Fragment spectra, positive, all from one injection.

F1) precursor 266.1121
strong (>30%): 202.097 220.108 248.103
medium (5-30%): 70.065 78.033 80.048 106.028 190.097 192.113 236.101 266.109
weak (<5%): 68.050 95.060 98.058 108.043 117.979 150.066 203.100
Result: Peaks explained: 248.103 C12H14N3O3+, 202.097 C11H12N3O+. C12H16N3O4+; most likely C12H15N3O4 as [M+H]+. No structure assigned. tR 49 s.

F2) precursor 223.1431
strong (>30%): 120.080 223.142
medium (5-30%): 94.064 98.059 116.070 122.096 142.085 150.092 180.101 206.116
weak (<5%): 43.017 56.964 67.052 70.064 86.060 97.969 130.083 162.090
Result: Composition C12H19N2O2+; not identified further. tR 46 s.

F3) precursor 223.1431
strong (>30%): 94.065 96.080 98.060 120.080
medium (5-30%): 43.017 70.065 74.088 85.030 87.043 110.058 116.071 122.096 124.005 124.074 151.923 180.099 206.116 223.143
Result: Assigned ions: 120.080 C8H10N+, 116.071 C5H10NO2+, 98.060 C5H8NO+, 96.080 C6H10N+, 94.065 C6H8N+, 87.043 C4H7O2+. Composition C12H19N2O2+; not identified further. tR 48 s.

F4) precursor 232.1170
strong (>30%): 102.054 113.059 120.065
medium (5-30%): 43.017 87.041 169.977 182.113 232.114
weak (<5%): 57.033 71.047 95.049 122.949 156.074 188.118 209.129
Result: Fragments: 120.065 C4H10NO3+, 113.059 C6H9O2+, 102.054 C4H8NO2+. C10H18NO5+; most likely C10H17NO5 as [M+H]+. No structure assigned. tR 47 s.
Chance of each structure for C10H17NO5 [M+H]+: 0.21 CC(=CC(=O)N(O)CCCC(=O)O)CCO (in silico); 0.79 something else

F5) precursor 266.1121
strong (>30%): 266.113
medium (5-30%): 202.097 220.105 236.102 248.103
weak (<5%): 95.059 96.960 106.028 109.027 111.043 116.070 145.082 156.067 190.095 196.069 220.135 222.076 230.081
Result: C12H16N3O4+; most likely C12H15N3O4 as [M+H]+. No structure assigned. tR 49 s.

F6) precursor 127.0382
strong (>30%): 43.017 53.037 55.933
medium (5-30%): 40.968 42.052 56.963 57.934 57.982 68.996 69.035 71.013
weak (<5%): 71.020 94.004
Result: Composition C6H7O3+; not identified further. Likely class: Pyrans. tR 47 s.

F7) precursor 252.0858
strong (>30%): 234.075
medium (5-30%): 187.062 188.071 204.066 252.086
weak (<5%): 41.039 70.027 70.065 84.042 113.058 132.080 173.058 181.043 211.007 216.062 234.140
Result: Fragment formulas: 234.075 C12H12NO4+, 204.066 C11H10NO3+, 188.071 C11H10NO2+, 70.065 C4H8N+. C12H14NO5+; most likely C12H13NO5 as [M+H]+. No structure assigned. tR 45 s.

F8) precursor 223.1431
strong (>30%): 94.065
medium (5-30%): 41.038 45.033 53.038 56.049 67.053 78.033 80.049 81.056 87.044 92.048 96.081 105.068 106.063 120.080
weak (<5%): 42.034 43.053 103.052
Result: Peaks explained: 94.065 C6H8N+, 78.033 C5H4N+, 53.038 C4H5+. Composition C12H19N2O2+; not identified further. tR 47 s.

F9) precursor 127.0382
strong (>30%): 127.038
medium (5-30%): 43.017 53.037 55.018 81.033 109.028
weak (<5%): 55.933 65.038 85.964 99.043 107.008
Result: Assigned ions: 109.028 C6H5O2+, 53.037 C4H5+, 43.017 C2H3O+. Composition C6H7O3+; not identified further. tR 49 s.

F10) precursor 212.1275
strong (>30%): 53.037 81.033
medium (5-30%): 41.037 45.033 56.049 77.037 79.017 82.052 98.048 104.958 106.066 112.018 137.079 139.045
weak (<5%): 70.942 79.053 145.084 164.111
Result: Fragments: 81.033 C5H5O+, 53.037 C4H5+. Composition C11H18NO3+; not identified further. tR 45 s.

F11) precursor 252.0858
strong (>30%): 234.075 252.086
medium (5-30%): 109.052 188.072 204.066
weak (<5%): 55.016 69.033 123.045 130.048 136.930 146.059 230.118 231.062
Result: C12H14NO5+; most likely C12H13NO5 as [M+H]+. No structure assigned. tR 42 s.

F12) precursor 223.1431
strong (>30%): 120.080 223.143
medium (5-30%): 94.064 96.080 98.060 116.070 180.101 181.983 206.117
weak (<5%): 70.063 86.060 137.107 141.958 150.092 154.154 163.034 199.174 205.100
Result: Main product ions: 180.101 C10H14NO2+, 120.080 C8H10N+, 116.070 C5H10NO2+, 94.064 C6H8N+. Composition C12H19N2O2+; not identified further. tR 48 s.

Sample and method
Organism: Penicillium atrosanguineum
Instrument: 6545 Q-TOF LC/MS
This injection: medium: MEA-OX; extract: methanol 1:1; strain: 34669; time: 11 days; genotype: wild type
Data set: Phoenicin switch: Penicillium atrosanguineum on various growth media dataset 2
Tags: Penicillium, phoenicin
